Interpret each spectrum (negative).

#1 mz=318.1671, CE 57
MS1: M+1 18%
strong (>30%): 74.0239 [C2H4NO2-] 143.1184 [C7H15N2O- (loss of C6H9NO5)] 200.1401 [C9H18N3O2- (loss of C4H6O4)] 274.1411 [C11H20N3O5- (loss of C2H4O)] 318.1671 [C13H24N3O6- (precursor)]
medium (5-30%): 55.0034 73.0399 [C2H5N2O-] 76.0173 91.1203 169.0983 [C8H13N2O2- (loss of C5H11NO4)] 177.0155 [C4H5N2O6- (loss of C9H19N)] 199.1083 [C9H15N2O3- (loss of C4H9NO3)] 244.1306 288.1576
Assignment: C13H24N3O6-; most likely C13H25N3O6 as [M-H]-. No structure assigned. Estimated probability 0.98. Elutes at 2.6 min.
Candidates for C13H25N3O6 [M-H]-, with the chance of each: 0.06 Ser-Ile-Thr, CCC(C)C(NC(=O)C(N)CO)C(=O)NC(C(=O)O)C(C)O; 0.05 Ser-Leu-Thr, CC(C)CC(NC(=O)C(N)CO)C(=O)NC(C(=O)O)C(C)O; 0.89 none of these

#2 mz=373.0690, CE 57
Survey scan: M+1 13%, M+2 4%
strong (>30%): 68.9949 [CF3-] 112.9850 259.0757
medium (5-30%): 126.8732 141.8935 220.8535 364.1413
Assignment: Ion formula C12H16F3N2O6S-; adduct and structure open. Class: Carboxylic acids and derivatives. Another ion of the same compound would help confirm this. Estimated probability 0.98. Elutes at 2.1 min.

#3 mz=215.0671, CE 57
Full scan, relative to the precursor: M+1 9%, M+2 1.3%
strong (>30%): 82.0289 [C4H4NO- (loss of C4H7NO4)] 141.0662 [C6H9N2O2- (loss of C2H2O3)] 153.0663 [C7H9N2O2- (loss of CH2O3)] 185.0563 [C7H9N2O4- (loss of CH2O)] 215.0672 [C8H11N2O5- (precursor)]
medium (5-30%): 85.0398 [C3H5N2O- (loss of C5H6O4)] 113.0713 [C5H9N2O- (loss of C3H2O4)] 128.0346 [C5H6NO3- (loss of C3H5NO2)] 171.0768 [C7H11N2O3- (loss of CO2)]
weak (<5%): 84.0446 [C4H6NO- (loss of C4H5NO4)] 112.0268 113.0348 [C4H5N2O2- (loss of C4H6O3)] 126.0549 [C6H8NO2- (loss of C2H3NO3)] 167.0458
Assignment: Ion formula C8H11N2O5-; adduct and structure open. Class: Carboxylic acids and derivatives. Estimated probability 1.00. Elutes at 2.6 min.

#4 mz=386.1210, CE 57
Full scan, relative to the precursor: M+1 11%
strong (>30%): 128.0345 [C5H6NO3-] 239.0668 [C10H11N2O5- (loss of C5H9NO4)] 386.1212 [C15H20N3O9- (precursor)]
medium (5-30%): 55.9590 63.9498 82.0290 [C4H4NO-] 97.0687 146.0447 [C5H8NO4-] 257.0803 368.1085 [C15H18N3O8- (loss of H2O)]
Assignment: Ion formula C15H20N3O9-; adduct and structure open. Estimated probability 0.99. Elutes at 2.7 min.

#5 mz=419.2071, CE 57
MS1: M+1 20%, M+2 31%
strong (>30%): 213.1239 [C10H17N2O3-] 383.2304 [C18H31N4O5- (loss of HCl)]
medium (5-30%): 354.2389 [C18H32N3O4- (loss of ClNO)] 384.9001
Assignment: C18H32ClN4O5-; most likely C18H32N4O5 as [M+Cl]-. No structure assigned. Class: Polypeptides. Another ion of the same compound would help confirm this. Estimated probability 0.92. Elutes at 2.3 min.

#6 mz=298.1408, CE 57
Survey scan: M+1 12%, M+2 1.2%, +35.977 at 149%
strong (>30%): 298.1409 [C13H20N3O5- (precursor)]
medium (5-30%): 74.0238 [C2H4NO2-] 82.0289 [C4H4NO-] 116.0709 [C5H10NO2- (loss of C8H10N2O3)] 127.0507 [C5H7N2O2- (loss of C8H13NO3)] 130.0865 [C6H12NO2- (loss of C7H8N2O3)] 141.0663 [C6H9N2O2- (loss of C7H11NO3)] 143.1182 [C7H15N2O- (loss of C6H5NO4)] 167.0455 [C7H7N2O3- (loss of C6H13NO2)] 223.1086 [C11H15N2O3- (loss of C2H5NO2)] 254.1510 [C12H20N3O3- (loss of CO2)]
weak (<5%): 70.0289 [C3H4NO-] 124.0393 [C6H6NO2- (loss of C7H14N2O3)] 181.0612 [C8H9N2O3- (loss of C5H11NO2)]
Assignment: Ion formula C13H20N3O5-; adduct and structure open. May be an in-source fragment. Estimated probability 0.93. Elutes at 2.2 min.

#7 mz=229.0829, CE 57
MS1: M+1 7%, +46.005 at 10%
strong (>30%): 185.0562 [C7H9N2O4- (loss of C2H4O)]
medium (5-30%): 71.0128 [C3H3O2- (loss of C6H10N2O3)] 83.0242 [C3H3N2O- (loss of C6H10O4)] 84.0082 [C3H2NO2- (loss of C6H11NO3)] 113.0349 [C4H5N2O2- (loss of C5H8O3)] 125.0347 [C5H5N2O2- (loss of C4H8O3)] 141.0662 [C6H9N2O2- (loss of C3H4O3)] 229.0825 [C9H13N2O5- (precursor)]
weak (<5%): 73.0398 77.0896 97.0400 99.0192 [C3H3N2O2- (loss of C6H10O3)] 110.0119 166.1851
Assignment: C9H13N2O5-; most likely C9H14N2O5 as [M-H]-. No structure assigned. Estimated probability 0.99. Elutes at 2.5 min.
Candidates for C9H14N2O5 [M-H]-, with the chance of each: 0.22 CC(O)C1NC(=O)C(CCC(=O)O)NC1=O (in silico); 0.78 none of these

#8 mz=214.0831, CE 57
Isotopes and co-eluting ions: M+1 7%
strong (>30%): 113.0349 [C4H5N2O2- (loss of C4H7NO2)] 125.0348 [C5H5N2O2- (loss of C3H7NO2)] 130.0866 [C6H12NO2- (loss of C2N2O2)] 184.0724 [C7H10N3O3- (loss of CH2O)]
medium (5-30%): 84.0081 [C3H2NO2- (loss of C5H10N2O2)] 99.0191 [C3H3N2O2- (loss of C5H9NO2)] 196.0720 [C8H10N3O3- (loss of H2O)]
Assignment: Tentative composition C8H12N3O4-. Estimated probability 0.56. Elutes at 2.3 min.

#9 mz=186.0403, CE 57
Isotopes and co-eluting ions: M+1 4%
strong (>30%): 142.0503 [C6H8NO3- (loss of CO2)] 186.0407 [C7H8NO5- (precursor)]
weak (<5%): 82.0285 [C4H4NO- (loss of C3H4O4)] 97.9308 142.0841 172.7912
Assignment: Ion formula C7H8NO5-; adduct and structure open. Estimated probability 0.91. Elutes at 2.6 min.

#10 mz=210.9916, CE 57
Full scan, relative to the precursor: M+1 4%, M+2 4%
strong (>30%): 122.9749 [C2H3O4S- (loss of C3H4O3)]
medium (5-30%): 71.0129 [C3H3O2- (loss of C2H4O5S)] 78.9581 79.9565 80.9643 [HO3S- (loss of C5H6O4)] 94.9799 [CH3O3S- (loss of C4H4O4)] 150.9689 [C3H3O5S- (loss of C2H4O2)] 210.9898 [C5H7O7S- (precursor)]
weak (<5%): 125.9527 146.9223 159.1877 168.9796
Assignment: Ion formula C5H7O7S-; adduct and structure open. Estimated probability 1.00. Elutes at 2.8 min.

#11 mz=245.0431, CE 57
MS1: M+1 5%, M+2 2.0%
strong (>30%): 78.9582 [O3P- (loss of C6H14O5)] 152.9952 [C3H6O5P- (loss of C3H8O3)] 245.0430 [C6H14O8P- (precursor)]
medium (5-30%): 96.9686 [H2O4P- (loss of C6H12O4)] 171.0059 [C3H8O6P- (loss of C3H6O2)]
weak (<5%): 99.9253 116.0711 216.9680
Assignment: Ion formula C6H14O8P-; adduct and structure open. Estimated probability 1.00. Elutes at 2.8 min.

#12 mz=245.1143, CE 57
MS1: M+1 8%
strong (>30%): 98.0238 [C4H4NO2- (loss of C6H13NO3)] 116.0709 [C5H10NO2- (loss of C5H7NO3)] 129.1025 [C6H13N2O- (loss of C4H4O4)] 215.1033 [C9H15N2O4- (loss of CH2O)] 245.1141 [C10H17N2O5- (precursor)]
medium (5-30%): 56.9820 74.0232 [C2H4NO2- (loss of C8H13NO3)] 104.9323 143.1183 [C7H15N2O- (loss of C3H2O4)] 155.1181 [C8H15N2O- (loss of C2H2O4)]
Assignment: C10H17N2O5-; most likely C10H18N2O5 as [M-H]-. No structure assigned. Class: Carboxylic acids and derivatives. Estimated probability 0.99. Elutes at 2.1 min.
Candidates for C10H18N2O5 [M-H]-, with the chance of each: 0.17 CC(=O)NC(CO)C(=O)NC(C(=O)O)C(C)C (in silico); 0.83 none of these

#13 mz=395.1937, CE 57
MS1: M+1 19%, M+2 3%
strong (>30%): 395.1932 [C18H27N4O6- (precursor)]
medium (5-30%): 82.0290 [C4H4NO-] 84.0081 [C3H2NO2-] 97.1232 124.0395 [C6H6NO2-] 167.0456 [C7H7N2O3-] 183.1498 [C10H19N2O-] 197.1275 [C10H17N2O2- (loss of C8H10N2O4)] 227.0918 [C11H15O5- (loss of C7H12N4O)] 227.1398 [C11H19N2O3- (loss of C7H8N2O3)]
Assignment: C18H27N4O6-; most likely C18H28N4O6 as [M-H]-. No structure assigned. Class: Polypeptides. Estimated probability 0.94. Elutes at 2.2 min.
Candidates for C18H28N4O6 [M-H]-, with the chance of each: 0.11 CCC(C)C(NC(=O)C1CCCN1C(=O)CNC(=O)C1CCC(=O)N1)C(=O)O (in silico); 0.06 CC(C)CC(NC(=O)C1CCCN1C(=O)CNC(=O)C1CCC(=O)N1)C(=O)O (in silico); 0.83 none of these

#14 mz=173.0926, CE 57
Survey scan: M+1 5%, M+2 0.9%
strong (>30%): 116.0709 [C5H10NO2- (loss of C2H3NO)] 129.1025 [C6H13N2O- (loss of CO2)] 173.0926 [C7H13N2O3- (precursor)]
medium (5-30%): 73.0398 [C2H5N2O- (loss of C5H8O2)] 74.0239
weak (<5%): 100.0757 [C5H10NO- (loss of C2H3NO2)] 116.0458 116.0910 127.0871 [C6H11N2O- (loss of CH2O2)] 129.0732 129.1268
Assignment: Gly-Val, C7H14N2O3, [M-H]-, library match (level 2). SMILES CC(C)C(N=C(O)CN)C(=O)O. (Organic acids and derivatives > Carboxylic acids and derivatives). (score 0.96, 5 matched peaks). Elutes at 2.6 min.

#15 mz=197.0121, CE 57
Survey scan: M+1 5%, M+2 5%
strong (>30%): 80.9643 [HO3S- (loss of C5H8O3)] 197.0121 [C5H9O6S- (precursor)]
weak (<5%): 79.9560 132.0028
Assignment: C5H9O6S-; most likely C5H10O6S as [M-H]-. No structure assigned. Estimated probability 0.98. Elutes at 2.5 min.

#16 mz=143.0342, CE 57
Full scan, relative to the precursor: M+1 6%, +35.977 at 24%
strong (>30%): 71.0129 [C3H3O2- (loss of C3H4O2)] 85.0285 [C4H5O2- (loss of C2H2O2)] 87.0078 [C3H3O3- (loss of C3H4O)]
medium (5-30%): 73.0285 [C3H5O2- (loss of C3H2O2)] 89.0981 99.0445 [C5H7O2- (loss of CO2)] 143.0341 [C6H7O4- (precursor)]
Assignment: Ion formula C6H7O4-; adduct and structure open. Estimated probability 1.00. Elutes at 2.6 min.

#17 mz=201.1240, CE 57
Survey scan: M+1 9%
strong (>30%): 201.1242 [C9H17N2O3- (precursor)]
medium (5-30%): 87.0556 [C3H7N2O- (loss of C6H10O2)] 88.0395 [C3H6NO2- (loss of C6H11NO)] 130.0866 [C6H12NO2- (loss of C3H5NO)] 140.1074 [C8H14NO- (loss of CH3NO2)] 157.1342 [C8H17N2O- (loss of CO2)]
weak (<5%): 66.0770 72.0445 [C3H6NO- (loss of C6H11NO2)] 86.0238 [C3H4NO2- (loss of C6H13NO)] 127.0503 [C5H7N2O2- (loss of C4H10O)] 139.0870 [C7H11N2O- (loss of C2H6O2)] 157.0627
Assignment: Ion formula C9H17N2O3-; adduct and structure open. Class: Carboxylic acids and derivatives. Estimated probability 0.99. Elutes at 2.5 min.

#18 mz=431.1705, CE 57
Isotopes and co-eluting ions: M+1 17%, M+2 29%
strong (>30%): 395.1938 [C18H27N4O6- (loss of HCl)]
medium (5-30%): 102.9227 227.1403 [C11H19N2O3-] 270.3150 398.1182
Assignment: C18H28ClN4O6-; most likely C18H28N4O6 as [M+Cl]-. No structure assigned. Class: Polypeptides. Another ion of the same compound would help confirm this. Estimated probability 0.93. Elutes at 2.2 min.

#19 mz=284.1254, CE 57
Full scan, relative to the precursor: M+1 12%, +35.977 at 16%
strong (>30%): 74.0239 [C2H4NO2-] 284.1248 [C12H18N3O5- (precursor)]
medium (5-30%): 81.0778 122.9493 139.0872 [C7H11N2O- (loss of C5H7NO4)] 141.0657 [C6H9N2O2- (loss of C6H9NO3)] 151.0240 209.0923 [C10H13N2O3- (loss of C2H5NO2)] 240.1339 [C11H18N3O3- (loss of CO2)]
Assignment: C12H18N3O5-; most likely C12H19N3O5 as [M-H]-. No structure assigned. Estimated probability 0.91. Elutes at 2.4 min.
Candidates for C12H19N3O5 [M-H]-, with the chance of each: 0.20 CC(C)C(NC(=O)C1CCC(=O)N1)C(=O)NCC(=O)O (in silico); 0.80 none of these

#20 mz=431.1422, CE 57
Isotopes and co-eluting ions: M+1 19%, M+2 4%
strong (>30%): 185.0567 [C7H9N2O4-] 215.0671 [C8H11N2O5-]
medium (5-30%): 95.1196 101.9009 107.9071 141.0664 [C6H9N2O2-] 147.1904 153.0657 [C7H9N2O2-]
Assignment: Ion formula C16H23N4O10-; adduct and structure open. Class: Carboxylic acids and derivatives. Another ion of the same compound would help confirm this. Estimated probability 0.98. Elutes at 2.6 min.

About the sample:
MS platform: Thermo Q Exactive HF hybrid Orbitrap
Study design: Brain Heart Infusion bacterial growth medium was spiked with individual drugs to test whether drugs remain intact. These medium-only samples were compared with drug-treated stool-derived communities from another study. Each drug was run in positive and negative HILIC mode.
This injection: run type: medium control; dose: 20 µM; medium: Brain Heart Infusion; material: bacterial growth medium; sample source: bacterial growth media
Title: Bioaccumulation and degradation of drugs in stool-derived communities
